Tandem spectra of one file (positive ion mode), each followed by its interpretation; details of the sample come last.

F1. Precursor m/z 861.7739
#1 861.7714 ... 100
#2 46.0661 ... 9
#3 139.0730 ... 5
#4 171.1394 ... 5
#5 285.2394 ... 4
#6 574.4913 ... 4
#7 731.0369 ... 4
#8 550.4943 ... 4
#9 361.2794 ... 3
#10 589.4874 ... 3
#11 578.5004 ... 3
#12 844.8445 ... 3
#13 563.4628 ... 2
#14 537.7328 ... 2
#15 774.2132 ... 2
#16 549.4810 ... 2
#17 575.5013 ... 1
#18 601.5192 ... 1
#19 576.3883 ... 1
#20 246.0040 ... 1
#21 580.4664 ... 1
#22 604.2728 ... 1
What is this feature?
Unknown.

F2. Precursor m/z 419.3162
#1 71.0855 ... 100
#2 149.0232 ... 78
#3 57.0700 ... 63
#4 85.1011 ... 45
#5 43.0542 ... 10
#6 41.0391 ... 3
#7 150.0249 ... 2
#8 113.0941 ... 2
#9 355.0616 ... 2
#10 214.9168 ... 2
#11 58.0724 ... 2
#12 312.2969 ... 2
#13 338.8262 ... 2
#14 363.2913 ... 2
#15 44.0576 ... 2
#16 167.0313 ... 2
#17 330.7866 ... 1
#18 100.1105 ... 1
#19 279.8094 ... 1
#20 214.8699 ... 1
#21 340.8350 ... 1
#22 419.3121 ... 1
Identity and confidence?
Fragments: 149.0232 C8H5O3+, 71.0855 C5H11+, 57.0700 C4H9+. Putatively Bis(3,5,5-trimethylhexyl) phthalate (C26H42O4, [M+H]+): CC(CCOC(=O)c1ccccc1C(=O)OCCC(C)CC(C)(C)C)CC(C)(C)C Could also be Maxacalcitol (C=C1C(=CC=C2CCCC3(C)C2CCC3C(C)OCCC(C)(C)O)CC(O)CC1O). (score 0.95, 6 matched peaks).

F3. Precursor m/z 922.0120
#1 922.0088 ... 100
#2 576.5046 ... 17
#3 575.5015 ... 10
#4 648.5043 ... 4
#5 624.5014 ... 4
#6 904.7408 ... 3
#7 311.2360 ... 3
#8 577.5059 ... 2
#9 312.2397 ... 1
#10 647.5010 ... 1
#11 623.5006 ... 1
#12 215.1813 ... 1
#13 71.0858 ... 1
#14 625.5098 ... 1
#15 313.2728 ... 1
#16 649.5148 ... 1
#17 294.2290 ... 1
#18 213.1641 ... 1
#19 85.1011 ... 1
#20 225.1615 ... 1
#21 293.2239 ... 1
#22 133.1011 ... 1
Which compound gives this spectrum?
No annotation.

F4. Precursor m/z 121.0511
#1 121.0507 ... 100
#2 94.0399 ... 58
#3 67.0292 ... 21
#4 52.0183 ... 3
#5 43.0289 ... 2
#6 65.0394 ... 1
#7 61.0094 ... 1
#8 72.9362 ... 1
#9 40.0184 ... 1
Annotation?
Neutral losses: CHN (hydrogen cyanide) to 94.0399. Neutral formula C5H4N4 ([M+H]+); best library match Purine, SMILES c1ncc2nc[nH]c2n1. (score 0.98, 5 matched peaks).

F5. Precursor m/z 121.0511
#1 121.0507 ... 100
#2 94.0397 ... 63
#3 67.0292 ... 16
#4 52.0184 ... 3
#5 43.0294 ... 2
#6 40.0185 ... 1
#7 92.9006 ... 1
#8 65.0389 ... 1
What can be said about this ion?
[M+H]+, C5H4N4, c1ncc2nc[nH]c2n1, Purine [level 2]. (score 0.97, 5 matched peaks).

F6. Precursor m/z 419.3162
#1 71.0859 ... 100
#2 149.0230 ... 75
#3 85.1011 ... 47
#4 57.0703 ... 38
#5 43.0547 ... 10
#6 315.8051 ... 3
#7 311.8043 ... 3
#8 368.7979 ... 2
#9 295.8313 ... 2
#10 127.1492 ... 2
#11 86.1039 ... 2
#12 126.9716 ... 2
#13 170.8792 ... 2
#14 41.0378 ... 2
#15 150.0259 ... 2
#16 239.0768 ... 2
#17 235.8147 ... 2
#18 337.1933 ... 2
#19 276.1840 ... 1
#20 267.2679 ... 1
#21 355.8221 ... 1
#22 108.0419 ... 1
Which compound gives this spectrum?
Fragments: 149.0230 C8H5O3+, 71.0859 C5H11+. Neutral formula C26H42O4 ([M+H]+); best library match Bis(3,5,5-trimethylhexyl) phthalate, SMILES CC(CCOC(=O)c1ccccc1C(=O)OCCC(C)CC(C)(C)C)CC(C)(C)C. No standard was run, so an isomer is possible. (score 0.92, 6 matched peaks).

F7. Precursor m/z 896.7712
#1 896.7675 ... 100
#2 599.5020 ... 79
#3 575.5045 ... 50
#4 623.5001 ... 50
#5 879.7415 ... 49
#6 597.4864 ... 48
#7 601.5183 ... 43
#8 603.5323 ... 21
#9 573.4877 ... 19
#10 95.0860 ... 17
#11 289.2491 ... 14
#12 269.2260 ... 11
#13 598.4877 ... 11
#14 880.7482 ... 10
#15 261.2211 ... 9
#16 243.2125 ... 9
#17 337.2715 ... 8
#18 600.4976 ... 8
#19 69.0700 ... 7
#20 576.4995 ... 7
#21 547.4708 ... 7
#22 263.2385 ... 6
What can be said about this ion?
Fragment formulas: 879.7415 C57H99O6+, 623.5001 C41H67O4+, 601.5183 C39H69O4+, 599.5020 C39H67O4+, 597.4864 C39H65O4+, 575.5045 C37H67O4+. [M+NH4]+ of TG 54:6, C57H98O6 (rule-based lipid annotation).

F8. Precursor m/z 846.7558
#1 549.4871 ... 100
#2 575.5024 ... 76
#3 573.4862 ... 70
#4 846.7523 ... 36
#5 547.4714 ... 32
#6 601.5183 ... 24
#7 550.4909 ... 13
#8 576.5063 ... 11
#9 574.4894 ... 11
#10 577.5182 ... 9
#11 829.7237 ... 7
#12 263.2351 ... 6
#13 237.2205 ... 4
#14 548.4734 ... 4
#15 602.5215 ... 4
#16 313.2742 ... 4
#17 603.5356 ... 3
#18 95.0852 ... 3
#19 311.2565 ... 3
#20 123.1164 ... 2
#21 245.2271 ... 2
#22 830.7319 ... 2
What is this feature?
Fragments: 575.5024 C37H67O4+, 573.4862 C37H65O4+, 549.4871 C35H65O4+. Lipid: TG 50:3 (C53H96O6, [M+NH4]+).

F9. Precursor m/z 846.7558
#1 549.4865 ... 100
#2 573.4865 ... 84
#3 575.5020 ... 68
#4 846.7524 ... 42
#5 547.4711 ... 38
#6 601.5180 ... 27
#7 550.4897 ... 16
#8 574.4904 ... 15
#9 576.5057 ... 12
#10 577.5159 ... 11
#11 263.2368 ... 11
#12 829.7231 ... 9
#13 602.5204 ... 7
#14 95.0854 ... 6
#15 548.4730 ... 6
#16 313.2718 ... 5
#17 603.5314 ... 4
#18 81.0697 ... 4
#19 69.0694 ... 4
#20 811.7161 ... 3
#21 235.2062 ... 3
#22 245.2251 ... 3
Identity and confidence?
Fragments: 573.4865 C37H65O4+, 549.4865 C35H65O4+. Lipid: TG 50:3 (C53H96O6, [M+NH4]+).

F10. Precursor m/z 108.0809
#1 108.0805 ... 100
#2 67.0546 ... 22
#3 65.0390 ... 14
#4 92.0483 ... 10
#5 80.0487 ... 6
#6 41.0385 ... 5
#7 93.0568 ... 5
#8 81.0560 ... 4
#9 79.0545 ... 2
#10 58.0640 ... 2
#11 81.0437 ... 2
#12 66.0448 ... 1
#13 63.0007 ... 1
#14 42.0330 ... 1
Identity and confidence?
The precursor loses C2H4 (ethylene) to 80.0487, C2H3N (acetonitrile) to 67.0546. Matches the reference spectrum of 2,6-Dimethylpyridine. Formula C7H9N, ion [M+H]+, structure n1c(C)cccc1C. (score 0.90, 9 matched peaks).

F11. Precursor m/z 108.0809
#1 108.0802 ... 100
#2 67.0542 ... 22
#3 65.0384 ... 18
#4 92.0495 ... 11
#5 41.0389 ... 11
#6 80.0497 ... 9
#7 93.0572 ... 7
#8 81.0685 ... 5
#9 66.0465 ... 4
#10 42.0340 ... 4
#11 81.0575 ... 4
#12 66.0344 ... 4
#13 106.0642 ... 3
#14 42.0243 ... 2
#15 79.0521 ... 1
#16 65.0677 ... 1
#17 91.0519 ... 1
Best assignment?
Peaks explained: 67.0542 C5H7+, 65.0384 C5H5+. 2,6-Dimethylpyridine, C7H9N, [M+H]+, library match (level 2). SMILES Cc1cccc(C)n1. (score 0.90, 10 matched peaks).

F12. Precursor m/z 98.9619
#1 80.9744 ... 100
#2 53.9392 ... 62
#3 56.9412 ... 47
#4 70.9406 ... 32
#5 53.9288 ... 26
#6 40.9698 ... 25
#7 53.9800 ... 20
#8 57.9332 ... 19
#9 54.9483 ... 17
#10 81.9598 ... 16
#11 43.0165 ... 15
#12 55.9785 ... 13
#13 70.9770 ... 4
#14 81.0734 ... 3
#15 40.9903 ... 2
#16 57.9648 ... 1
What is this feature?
Unknown.

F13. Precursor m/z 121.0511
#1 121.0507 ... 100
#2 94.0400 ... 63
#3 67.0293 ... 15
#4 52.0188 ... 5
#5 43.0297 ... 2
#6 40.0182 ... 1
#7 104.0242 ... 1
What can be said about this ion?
Neutral losses: CHN (hydrogen cyanide) to 94.0400. [M+H]+ of Purine (C5H4N4); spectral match. c1ncc2nc[nH]c2n1. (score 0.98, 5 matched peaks).

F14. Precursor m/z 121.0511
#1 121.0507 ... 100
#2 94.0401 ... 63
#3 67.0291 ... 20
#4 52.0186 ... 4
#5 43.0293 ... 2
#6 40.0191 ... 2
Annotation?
Losses: CHN (hydrogen cyanide) to 94.0401. [M+H]+, C5H4N4, c1ncc2nc[nH]c2n1, Purine [level 2]. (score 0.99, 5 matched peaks).

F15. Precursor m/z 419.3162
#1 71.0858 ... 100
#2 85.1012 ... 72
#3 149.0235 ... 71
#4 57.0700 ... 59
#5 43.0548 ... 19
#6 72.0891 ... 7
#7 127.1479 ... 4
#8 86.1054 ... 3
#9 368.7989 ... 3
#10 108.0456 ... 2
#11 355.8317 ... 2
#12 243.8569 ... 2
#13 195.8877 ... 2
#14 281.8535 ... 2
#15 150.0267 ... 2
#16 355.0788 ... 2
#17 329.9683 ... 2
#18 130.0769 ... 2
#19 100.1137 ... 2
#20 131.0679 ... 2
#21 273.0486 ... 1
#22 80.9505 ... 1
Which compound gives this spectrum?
Fragments: 85.1012 C6H13+, 71.0858 C5H11+. Level 2: Bis(3,5,5-trimethylhexyl) phthalate | C26H42O4 | [M+H]+ | CC(CCOC(=O)c1ccccc1C(=O)OCCC(C)CC(C)(C)C)CC(C)(C)C Isomers are not excluded. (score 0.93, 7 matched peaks).

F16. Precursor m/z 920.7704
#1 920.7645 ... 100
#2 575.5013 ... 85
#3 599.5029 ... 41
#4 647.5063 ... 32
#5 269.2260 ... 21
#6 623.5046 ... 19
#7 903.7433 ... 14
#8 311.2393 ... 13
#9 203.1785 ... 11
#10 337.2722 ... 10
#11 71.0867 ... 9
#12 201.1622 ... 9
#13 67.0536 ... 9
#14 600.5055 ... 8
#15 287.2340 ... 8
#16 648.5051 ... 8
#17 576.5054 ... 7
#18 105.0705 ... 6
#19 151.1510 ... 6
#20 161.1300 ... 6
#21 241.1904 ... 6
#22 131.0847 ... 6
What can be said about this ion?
Fragment formulas: 599.5029 C39H67O4+, 575.5013 C37H67O4+, 269.2260 C20H29+. [M+NH4]+ of TG 56:8, C59H98O6 (rule-based lipid annotation).

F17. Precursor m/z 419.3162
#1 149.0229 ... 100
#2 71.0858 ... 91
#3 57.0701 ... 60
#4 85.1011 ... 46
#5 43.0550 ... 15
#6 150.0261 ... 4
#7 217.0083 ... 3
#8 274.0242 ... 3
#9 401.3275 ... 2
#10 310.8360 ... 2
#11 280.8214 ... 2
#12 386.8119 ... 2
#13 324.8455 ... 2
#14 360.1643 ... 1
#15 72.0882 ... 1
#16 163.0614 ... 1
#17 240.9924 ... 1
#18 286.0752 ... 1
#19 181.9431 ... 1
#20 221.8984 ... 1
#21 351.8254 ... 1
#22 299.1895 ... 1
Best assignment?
Peaks explained: 149.0229 C8H5O3+, 85.1011 C6H13+, 71.0858 C5H11+, 57.0701 C4H9+, 43.0550 C3H7+. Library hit: Bis(3,5,5-trimethylhexyl) phthalate; C26H42O4; [M+H]+; CC(CCOC(=O)c1ccccc1C(=O)OCCC(C)CC(C)(C)C)CC(C)(C)C. Alternative with the same formula: Maxacalcitol (C=C1C(=CC=C2CCCC3(C)C2CCC3C(C)OCCC(C)(C)O)CC(O)CC1O). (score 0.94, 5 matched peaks).

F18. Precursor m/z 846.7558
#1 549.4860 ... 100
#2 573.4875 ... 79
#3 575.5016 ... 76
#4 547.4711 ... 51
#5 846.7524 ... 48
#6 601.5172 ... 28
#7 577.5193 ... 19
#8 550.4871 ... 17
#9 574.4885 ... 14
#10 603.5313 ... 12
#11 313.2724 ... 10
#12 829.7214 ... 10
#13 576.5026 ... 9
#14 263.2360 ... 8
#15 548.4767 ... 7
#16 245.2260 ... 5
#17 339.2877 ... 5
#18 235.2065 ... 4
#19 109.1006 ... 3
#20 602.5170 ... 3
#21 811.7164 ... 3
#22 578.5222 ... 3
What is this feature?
[M+NH4]+ of TG 50:3, C53H96O6 (rule-based lipid annotation).

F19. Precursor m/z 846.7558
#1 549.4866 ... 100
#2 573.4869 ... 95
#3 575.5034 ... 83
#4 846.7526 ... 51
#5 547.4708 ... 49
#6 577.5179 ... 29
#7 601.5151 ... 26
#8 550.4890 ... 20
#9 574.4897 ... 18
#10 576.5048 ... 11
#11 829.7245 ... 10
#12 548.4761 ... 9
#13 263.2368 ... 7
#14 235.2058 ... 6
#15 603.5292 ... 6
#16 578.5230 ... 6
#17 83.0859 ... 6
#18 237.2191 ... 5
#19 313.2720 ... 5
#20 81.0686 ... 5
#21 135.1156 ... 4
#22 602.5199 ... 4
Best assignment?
Fragment formulas: 573.4869 C37H65O4+, 549.4866 C35H65O4+. Lipid: TG 50:3 (C53H96O6, [M+NH4]+).

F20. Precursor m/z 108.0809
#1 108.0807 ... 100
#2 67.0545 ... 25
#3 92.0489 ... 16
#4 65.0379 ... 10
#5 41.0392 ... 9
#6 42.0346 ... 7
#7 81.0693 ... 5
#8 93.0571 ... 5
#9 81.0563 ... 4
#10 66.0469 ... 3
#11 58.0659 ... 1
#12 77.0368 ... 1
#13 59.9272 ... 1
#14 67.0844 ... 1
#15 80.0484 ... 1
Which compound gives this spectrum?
Fragment formulas: 92.0489 C6H6N+, 67.0545 C5H7+, 65.0379 C5H5+, 42.0346 C2H4N+, 41.0392 C3H5+. Level 2: 2,6-Dimethylpyridine | C7H9N | [M+H]+ | Cc1cccc(C)n1. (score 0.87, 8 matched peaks).

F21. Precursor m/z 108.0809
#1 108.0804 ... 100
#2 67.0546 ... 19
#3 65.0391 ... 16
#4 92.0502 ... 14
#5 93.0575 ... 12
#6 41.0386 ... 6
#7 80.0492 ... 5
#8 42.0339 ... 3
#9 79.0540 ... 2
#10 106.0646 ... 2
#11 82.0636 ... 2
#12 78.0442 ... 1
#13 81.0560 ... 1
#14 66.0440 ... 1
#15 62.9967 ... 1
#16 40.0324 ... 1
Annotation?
Fragments: 92.0502 C6H6N+, 67.0546 C5H7+, 65.0391 C5H5+. Level 2: 2,6-Dimethylpyridine | C7H9N | [M+H]+ | Cc1cccc(C)n1. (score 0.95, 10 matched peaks).

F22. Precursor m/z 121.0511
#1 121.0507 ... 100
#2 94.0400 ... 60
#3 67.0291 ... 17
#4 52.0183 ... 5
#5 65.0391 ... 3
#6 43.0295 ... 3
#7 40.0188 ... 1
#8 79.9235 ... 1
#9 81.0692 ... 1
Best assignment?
Losses: CHN (hydrogen cyanide) to 94.0400. Level 2: Purine | C5H4N4 | [M+H]+ | c1ncc2nc[nH]c2n1. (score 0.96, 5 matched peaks).

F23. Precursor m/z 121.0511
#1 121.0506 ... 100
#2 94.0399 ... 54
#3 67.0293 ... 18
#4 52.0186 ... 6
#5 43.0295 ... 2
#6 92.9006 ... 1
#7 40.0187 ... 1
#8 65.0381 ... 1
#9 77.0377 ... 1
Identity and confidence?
Assigned ions: 94.0399 C4H4N3+, 67.0293 C3H3N2+, 52.0186 C3H2N+, 40.0187 C2H2N+. C5H4N4, seen as [M+H]+. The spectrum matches Purine, c1ncc2nc[nH]c2n1 (MSI level 2). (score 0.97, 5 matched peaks).

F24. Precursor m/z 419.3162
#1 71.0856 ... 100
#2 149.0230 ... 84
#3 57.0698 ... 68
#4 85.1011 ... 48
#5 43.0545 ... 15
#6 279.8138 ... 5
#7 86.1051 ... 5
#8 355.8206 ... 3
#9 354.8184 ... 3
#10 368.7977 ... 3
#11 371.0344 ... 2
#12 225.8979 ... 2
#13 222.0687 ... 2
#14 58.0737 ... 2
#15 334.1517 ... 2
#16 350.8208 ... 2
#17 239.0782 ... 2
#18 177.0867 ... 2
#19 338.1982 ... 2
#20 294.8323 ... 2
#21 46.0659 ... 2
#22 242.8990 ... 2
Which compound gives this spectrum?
Assigned ions: 149.0230 C8H5O3+, 71.0856 C5H11+, 57.0698 C4H9+. C26H42O4, seen as [M+H]+. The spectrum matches Bis(3,5,5-trimethylhexyl) phthalate, CC(CCOC(=O)c1ccccc1C(=O)OCCC(C)CC(C)(C)C)CC(C)(C)C (MSI level 2). Isomers are not excluded. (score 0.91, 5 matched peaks).

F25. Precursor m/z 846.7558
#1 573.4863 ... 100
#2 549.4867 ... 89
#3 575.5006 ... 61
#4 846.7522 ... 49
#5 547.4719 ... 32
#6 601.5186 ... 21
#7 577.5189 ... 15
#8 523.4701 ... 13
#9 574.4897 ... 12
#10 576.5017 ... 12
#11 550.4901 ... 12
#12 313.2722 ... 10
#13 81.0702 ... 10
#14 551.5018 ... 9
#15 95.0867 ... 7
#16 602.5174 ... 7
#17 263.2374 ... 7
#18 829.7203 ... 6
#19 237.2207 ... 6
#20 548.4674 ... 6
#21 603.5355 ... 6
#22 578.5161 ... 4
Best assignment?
Fragment formulas: 575.5006 C37H67O4+, 573.4863 C37H65O4+, 549.4867 C35H65O4+. Lipid: TG 50:3 (C53H96O6, [M+NH4]+).

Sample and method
Organism or sample type: Homo sapiens
Mass spectrometer: 6545 Q-TOF LC/MS
Dose: 20 uL injection
Dataset: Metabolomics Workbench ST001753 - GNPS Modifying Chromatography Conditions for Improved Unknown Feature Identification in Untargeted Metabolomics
